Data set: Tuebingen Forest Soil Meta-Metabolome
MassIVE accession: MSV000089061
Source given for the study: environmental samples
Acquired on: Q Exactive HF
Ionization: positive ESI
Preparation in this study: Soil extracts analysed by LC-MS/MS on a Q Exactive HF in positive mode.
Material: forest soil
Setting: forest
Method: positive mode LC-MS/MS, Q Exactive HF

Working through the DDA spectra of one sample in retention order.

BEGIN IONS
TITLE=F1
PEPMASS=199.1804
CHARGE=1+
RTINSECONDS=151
55.935 135
57.034 105 C3H5O+
69.070 53 C5H9+
72.045 94 C3H6NO+
74.097 999 C4H12N+
83.086 92 C6H11+
100.076 309 C5H10NO+
107.086 51 C8H11+
128.071 42
128.951 406
135.945 143
145.101 42
146.961 213
152.032 66
153.956 71
155.974 51
158.962 77
167.106 64
172.097 57
176.972 136
177.956 61
194.944 128
199.181 242 C11H23N2O+ (precursor)
END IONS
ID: Ion C11H23N2O+, likely [M+H]+ of C11H22N2O; structure open. Class: Organic carbonic acids and derivatives. Estimated probability 0.94.
Ranked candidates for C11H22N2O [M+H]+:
- 3-cyclohexyl-1,1-diethylurea, CCN(CC)C(=O)NC1CCCCC1, p=0.45
- something else, p=0.55

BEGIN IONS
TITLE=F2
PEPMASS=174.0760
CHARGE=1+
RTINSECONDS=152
55.935 112
56.050 128 C3H6N+
57.034 999 C3H5O+
59.050 70 C3H7O+
72.045 80 C3H6NO+
86.060 140 C4H8NO+
87.044 80 C4H7O2+
92.900 74
104.071 268 C4H10NO2+
105.055 83 C4H9O3+
118.065 62
125.003 97
128.071 202 C6H10NO2+
128.951 240
132.066 148 C5H10NO3+
132.081 168
133.927 94
135.945 91
146.081 397 C6H12NO3+
146.961 135
148.097 437
149.012 94
151.937 141
153.956 59
158.081 177
159.104 68
159.117 113
174.076 482 C7H12NO4+ (precursor)
END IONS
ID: Ion formula C7H12NO4+; adduct and structure open. Estimated probability 0.98.

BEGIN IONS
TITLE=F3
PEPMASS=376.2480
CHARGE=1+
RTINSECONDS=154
60.045 279
74.097 231
95.086 90 C7H11+
107.086 148 C8H11+
109.101 111 C8H13+
121.101 134
123.117 130
131.085 188
133.101 117
145.101 266
147.080 81 C10H11O+
147.117 122
149.096 134 C10H13O+
159.117 75
171.117 139 C13H15+
197.133 238 C15H17+
211.148 129 C16H19+
243.138 400 C16H19O2+
244.142 88
253.195 999 C19H25+
254.198 190
271.205 472 C19H27O+
272.209 113
275.164 92 C17H23O3+
299.200 841 C20H27O2+
300.204 204
317.210 168
376.249 547 C22H34NO4+ (precursor)
END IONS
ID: Ion formula C22H34NO4+; adduct and structure open. Class: Prenol lipids. Estimated probability 1.00.

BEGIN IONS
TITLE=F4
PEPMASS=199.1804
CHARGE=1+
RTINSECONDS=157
55.935 122
57.034 102 C3H5O+
72.045 64 C3H6NO+
74.097 999 C4H12N+
83.086 62 C6H11+
88.969 47
100.076 283 C5H10NO+
128.951 321
135.945 136
146.962 171
152.032 41
153.956 92
155.974 50
158.961 90
172.096 46
176.971 90
194.944 98
199.181 195 C11H23N2O+ (precursor)
END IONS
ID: Ion C11H23N2O+, likely [M+H]+ of C11H22N2O; structure open. Class: Organic carbonic acids and derivatives. Estimated probability 0.94.
Ranked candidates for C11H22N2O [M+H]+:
- 3-cyclohexyl-1,1-diethylurea, CCN(CC)C(=O)NC1CCCCC1, p=0.45
- something else, p=0.55

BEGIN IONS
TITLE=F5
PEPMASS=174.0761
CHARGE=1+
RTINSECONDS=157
55.935 127
56.050 145 C3H6N+
57.034 999 C3H5O+
59.050 60 C3H7O+
72.045 109 C3H6NO+
86.061 137 C4H8NO+
87.044 81 C4H7O2+
92.901 94
104.071 341 C4H10NO2+
105.054 90 C4H9O3+
118.065 69
125.003 111
128.071 247 C6H10NO2+
128.951 278
132.066 135 C5H10NO3+
132.081 239
133.927 85
135.945 108
146.081 435 C6H12NO3+
146.961 143
148.097 515
149.012 109
151.937 186
153.956 93
158.081 179
159.104 67
159.117 91
174.076 489 C7H12NO4+ (precursor)
END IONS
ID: Ion formula C7H12NO4+; adduct and structure open. Estimated probability 0.98.

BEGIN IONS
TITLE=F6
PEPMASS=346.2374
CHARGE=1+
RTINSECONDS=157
58.066 242 C3H8N+
60.045 89 C2H6NO+
74.097 582 C4H12N+
85.065 193 C5H9O+
100.076 154 C5H10NO+
107.086 139 C8H11+
131.086 128
133.101 117
145.101 139
147.081 220 C10H11O+
149.096 250 C10H13O+
157.101 106 C12H13+
161.096 105 C11H13O+
167.107 119 C10H15O2+
173.133 202
187.111 113 C13H15O+
189.128 88 C13H17O+
211.148 139 C16H19+
218.903 274
229.158 97 C16H21O+
251.179 87 C19H23+
269.190 305 C19H25O+
270.193 112
271.206 99 C19H27O+
287.199 443
288.121 122
288.204 128
346.237 999 C21H32NO3+ (precursor)
END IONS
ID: Ion formula C21H32NO3+; adduct and structure open. Estimated probability 0.99.

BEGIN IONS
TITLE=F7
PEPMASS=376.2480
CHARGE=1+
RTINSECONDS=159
59.050 87 C3H7O+
60.045 241
74.097 149
95.086 70 C7H11+
107.086 164 C8H11+
109.101 100 C8H13+
121.101 144
123.081 99 C8H11O+
123.117 127
131.086 166
133.101 98
145.101 304
147.117 140
149.096 167 C10H13O+
171.117 155 C13H15+
197.132 230 C15H17+
211.148 176 C16H19+
243.138 305 C16H19O2+
244.142 79
253.195 876 C19H25+
254.198 211
271.205 474 C19H27O+
272.208 91
275.164 79 C17H23O3+
299.200 999 C20H27O2+
300.203 262
317.210 162 C20H29O3+
376.249 754 C22H34NO4+ (precursor)
END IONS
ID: Ion formula C22H34NO4+; adduct and structure open. Class: Prenol lipids. Estimated probability 1.00.

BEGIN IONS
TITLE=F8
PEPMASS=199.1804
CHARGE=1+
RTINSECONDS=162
55.935 136
57.034 95 C3H5O+
72.045 84 C3H6NO+
72.938 41
74.097 999 C4H12N+
81.070 42 C6H9+
83.086 58 C6H11+
88.969 60
91.055 41 C7H7+
100.076 274 C5H10NO+
128.951 337
135.945 132
146.961 214
152.032 41
153.956 74
158.962 65
172.097 64
176.971 94
177.956 44
194.943 133
199.181 238 C11H23N2O+ (precursor)
END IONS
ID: Ion C11H23N2O+, likely [M+H]+ of C11H22N2O; structure open. Class: Organic carbonic acids and derivatives. Estimated probability 0.93.
Ranked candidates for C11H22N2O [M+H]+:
- 3-cyclohexyl-1,1-diethylurea, CCN(CC)C(=O)NC1CCCCC1, p=0.45
- something else, p=0.55

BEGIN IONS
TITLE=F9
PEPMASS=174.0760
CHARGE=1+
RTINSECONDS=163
55.935 120
56.050 171 C3H6N+
57.034 999 C3H5O+
72.045 69 C3H6NO+
86.060 135 C4H8NO+
87.044 75 C4H7O2+
92.900 63
104.071 351 C4H10NO2+
105.055 77 C4H9O3+
118.065 88
119.085 63
125.003 97
128.071 237 C6H10NO2+
128.951 238
132.066 145 C5H10NO3+
132.080 207
133.927 102
135.945 77
145.028 64
146.081 535 C6H12NO3+
146.961 121
148.097 507
149.012 67
151.938 174
153.956 64
158.081 211
159.104 98
174.076 525 C7H12NO4+ (precursor)
END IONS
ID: Ion formula C7H12NO4+; adduct and structure open. Estimated probability 0.98.

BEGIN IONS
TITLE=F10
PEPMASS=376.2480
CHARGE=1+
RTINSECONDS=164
60.045 268
74.097 80
95.086 80 C7H11+
107.086 131 C8H11+
109.101 109 C8H13+
121.101 126
123.081 82 C8H11O+
123.117 137
131.086 191
133.101 101
145.101 300
147.117 105
149.096 161 C10H13O+
159.117 79
171.117 163 C13H15+
197.132 218 C15H17+
211.148 131 C16H19+
243.138 331 C16H19O2+
244.142 75
253.195 889 C19H25+
254.198 189
271.205 402 C19H27O+
272.208 119
275.164 97 C17H23O3+
299.200 999 C20H27O2+
300.203 264
317.211 136 C20H29O3+
376.249 662 C22H34NO4+ (precursor)
END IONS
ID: Ion formula C22H34NO4+; adduct and structure open. Class: Prenol lipids. Estimated probability 1.00.

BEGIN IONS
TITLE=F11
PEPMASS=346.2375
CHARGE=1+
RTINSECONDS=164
58.066 295 C3H8N+
60.045 78 C2H6NO+
74.097 433 C4H12N+
81.071 71 C6H9+
85.065 92 C5H9O+
93.070 70 C7H9+
95.086 86 C7H11+
100.076 122 C5H10NO+
107.086 128 C8H11+
109.102 82 C8H13+
119.086 78 C9H11+
121.101 96
131.085 142
133.101 78
145.101 121
147.080 183 C10H11O+
149.096 201 C10H13O+
167.107 182 C10H15O2+
171.116 82
173.133 239
197.131 75
229.158 85 C16H21O+
269.189 289 C19H25O+
270.192 70
271.205 89
287.201 406 C19H27O2+
288.204 78
346.238 999 C21H32NO3+ (precursor)
END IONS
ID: Ion formula C21H32NO3+; adduct and structure open. Estimated probability 0.99.

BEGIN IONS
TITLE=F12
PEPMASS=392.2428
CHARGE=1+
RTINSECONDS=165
58.066 111
60.045 126
74.097 237
95.086 108 C7H11+
107.085 121 C8H11+
109.101 106 C8H13+
121.101 106
131.085 87
133.101 140
145.101 98
147.080 394 C10H11O+
149.096 111 C10H13O+
165.091 90 C10H13O2+
175.111 149 C12H15O+
187.112 82 C13H15O+
199.148 148 C15H19+
209.132 87 C16H17+
211.147 140 C16H19+
241.194 140 C18H25+
251.179 494 C19H23+
252.183 102
269.190 562 C19H25O+
270.191 92
287.200 141 C19H27O2+
297.187 228
315.195 427 C20H27O3+
316.195 157
392.243 999 C22H34NO5+ (precursor)
END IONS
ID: Ion formula C22H34NO5+; adduct and structure open. Class: Prenol lipids. Estimated probability 1.00.

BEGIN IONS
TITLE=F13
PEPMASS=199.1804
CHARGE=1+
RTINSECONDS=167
55.055 51 C4H7+
55.935 118
57.034 145 C3H5O+
72.045 78 C3H6NO+
74.097 999 C4H12N+
75.100 47
83.086 105 C6H11+
88.969 70
93.070 51 C7H9+
100.076 308 C5H10NO+
126.016 41
128.951 300
135.946 135
143.086 43
146.962 163
152.032 65
153.956 85
155.974 47
158.961 57
172.096 61
176.974 71
194.944 115
199.181 208 C11H23N2O+ (precursor)
END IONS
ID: Ion C11H23N2O+, likely [M+H]+ of C11H22N2O; structure open. Class: Organic carbonic acids and derivatives. Estimated probability 0.94.
Ranked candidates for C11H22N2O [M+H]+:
- 3-cyclohexyl-1,1-diethylurea, CCN(CC)C(=O)NC1CCCCC1, p=0.45
- something else, p=0.55

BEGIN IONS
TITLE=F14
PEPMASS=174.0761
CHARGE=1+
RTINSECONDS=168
55.935 105
56.050 107 C3H6N+
57.034 999 C3H5O+
86.061 124 C4H8NO+
87.044 83 C4H7O2+
92.901 94
104.071 302 C4H10NO2+
105.055 85 C4H9O3+
106.992 84
117.034 141
119.085 94
125.002 107
128.071 216 C6H10NO2+
128.951 212
131.085 77
132.066 139 C5H10NO3+
132.081 203
133.927 98
135.945 81
145.028 340
146.081 410 C6H12NO3+
146.961 174
148.097 480
149.012 101
149.059 81
151.937 191
158.081 152
174.076 558 C7H12NO4+ (precursor)
END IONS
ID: Ion formula C7H12NO4+; adduct and structure open. Estimated probability 0.98.

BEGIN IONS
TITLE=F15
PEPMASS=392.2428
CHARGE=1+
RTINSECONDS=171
58.066 213
60.045 216
74.097 331
95.086 108 C7H11+
107.086 179 C8H11+
109.102 196 C8H13+
121.102 129
131.086 115
133.101 156
143.085 112 C11H11+
147.080 411 C10H11O+
149.096 147 C10H13O+
163.111 99 C11H15O+
187.112 138 C13H15O+
195.117 96 C15H15+
199.148 318 C15H19+
227.142 112 C16H19O+
241.194 130 C18H25+
251.179 270 C19H23+
269.190 694 C19H25O+
270.192 157
287.199 206
297.184 210
315.195 507 C20H27O3+
316.196 143
332.222 105 C20H30NO3+
374.233 132 C22H32NO4+
392.243 999 C22H34NO5+ (precursor)
END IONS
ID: Ion formula C22H34NO5+; adduct and structure open. Class: Prenol lipids. Estimated probability 1.00.

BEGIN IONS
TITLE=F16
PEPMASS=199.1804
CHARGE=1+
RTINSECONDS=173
55.935 151
57.034 118 C3H5O+
72.045 82 C3H6NO+
74.097 999 C4H12N+
75.100 47
83.086 64 C6H11+
100.076 275 C5H10NO+
106.992 40
128.951 361
135.946 106
145.101 42
146.961 195
152.032 53
153.956 104
155.975 61
158.961 72
172.097 46
176.973 80
177.956 66
194.944 109
199.180 237 C11H23N2O+ (precursor)
END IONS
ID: Ion C11H23N2O+, likely [M+H]+ of C11H22N2O; structure open. Class: Organic carbonic acids and derivatives. Estimated probability 0.94.
Ranked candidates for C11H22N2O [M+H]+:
- 3-cyclohexyl-1,1-diethylurea, CCN(CC)C(=O)NC1CCCCC1, p=0.45
- something else, p=0.55

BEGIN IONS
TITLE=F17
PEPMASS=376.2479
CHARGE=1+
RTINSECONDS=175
59.050 77 C3H7O+
60.045 108
95.086 46 C7H11+
107.086 128 C8H11+
109.102 73 C8H13+
121.101 131
123.080 116 C8H11O+
123.117 114
131.085 198
133.101 46
145.101 347
146.105 48
147.117 99
149.096 163 C10H13O+
157.101 47 C12H13+
171.117 130 C13H15+
193.122 46 C12H17O2+
197.132 62 C15H17+
211.148 51 C16H19+
213.164 57 C16H21+
253.195 249 C19H25+
254.198 66
271.205 341 C19H27O+
272.209 66
299.200 999 C20H27O2+
300.203 268
317.210 67
376.248 676 C22H34NO4+ (precursor)
END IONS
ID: Ion formula C22H34NO4+; adduct and structure open. Class: Prenol lipids. Estimated probability 1.00.

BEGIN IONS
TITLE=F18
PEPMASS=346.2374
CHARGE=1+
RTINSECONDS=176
58.066 253 C3H8N+
60.045 55 C2H6NO+
74.097 249 C4H12N+
85.065 52 C5H9O+
100.076 100 C5H10NO+
107.086 82 C8H11+
119.085 59 C9H11+
121.102 76
131.086 66
133.101 59
145.101 90
147.080 102 C10H11O+
149.095 66 C10H13O+
159.117 56
167.106 62 C10H15O2+
171.116 48 C13H15+
173.133 84
220.103 96
227.143 53 C16H19O+
231.174 60 C16H23O+
241.195 59 C18H25+
251.180 53 C19H23+
269.189 107 C19H25O+
270.193 50
271.206 53 C19H27O+
287.200 260 C19H27O2+
288.201 72
346.237 999 C21H32NO3+ (precursor)
END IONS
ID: Ion formula C21H32NO3+; adduct and structure open. Estimated probability 0.99.

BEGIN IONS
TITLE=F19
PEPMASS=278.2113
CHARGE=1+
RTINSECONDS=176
57.070 340 C4H9+
60.045 297
67.055 186 C5H7+
69.070 184 C5H9+
74.097 999
80.948 167
81.070 163 C6H9+
91.054 143 C7H7+
93.070 150 C7H9+
95.086 333 C7H11+
99.044 260 C5H7O2+
105.070 341 C8H9+
109.102 569 C8H13+
119.085 498 C9H11+
121.101 236
123.116 154
133.101 193
145.102 559
147.117 270
149.023 168
159.116 478
161.133 170 C12H17+
201.163 566 C15H21+
203.179 229 C15H23+
217.120 247
266.999 201
272.919 147
278.212 716 C17H28NO2+ (precursor)
END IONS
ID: Ion formula C17H28NO2+; adduct and structure open. Estimated probability 0.97.

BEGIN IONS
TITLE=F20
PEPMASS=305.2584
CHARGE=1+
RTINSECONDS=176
60.045 14 C2H6NO+
70.066 44 C4H8N+
74.097 35 C4H12N+
81.070 25 C6H9+
93.070 18 C7H9+
95.086 17 C7H11+
105.070 24 C8H9+
107.086 29 C8H11+
109.101 20 C8H13+
112.076 29 C6H10NO+
119.086 28 C9H11+
121.101 22
131.085 16
133.101 24
145.102 23
147.117 37
149.133 21 C11H17+
159.117 17
173.132 14
189.164 112 C14H21+
190.166 17
192.138 40 C12H18NO+
206.191 22 C14H24N+
229.195 33 C17H25+
246.222 277 C17H28N+
247.224 58
262.105 15
305.258 999 C19H33N2O+ (precursor)
END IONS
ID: Tentative composition C19H33N2O+. Estimated probability 0.82.
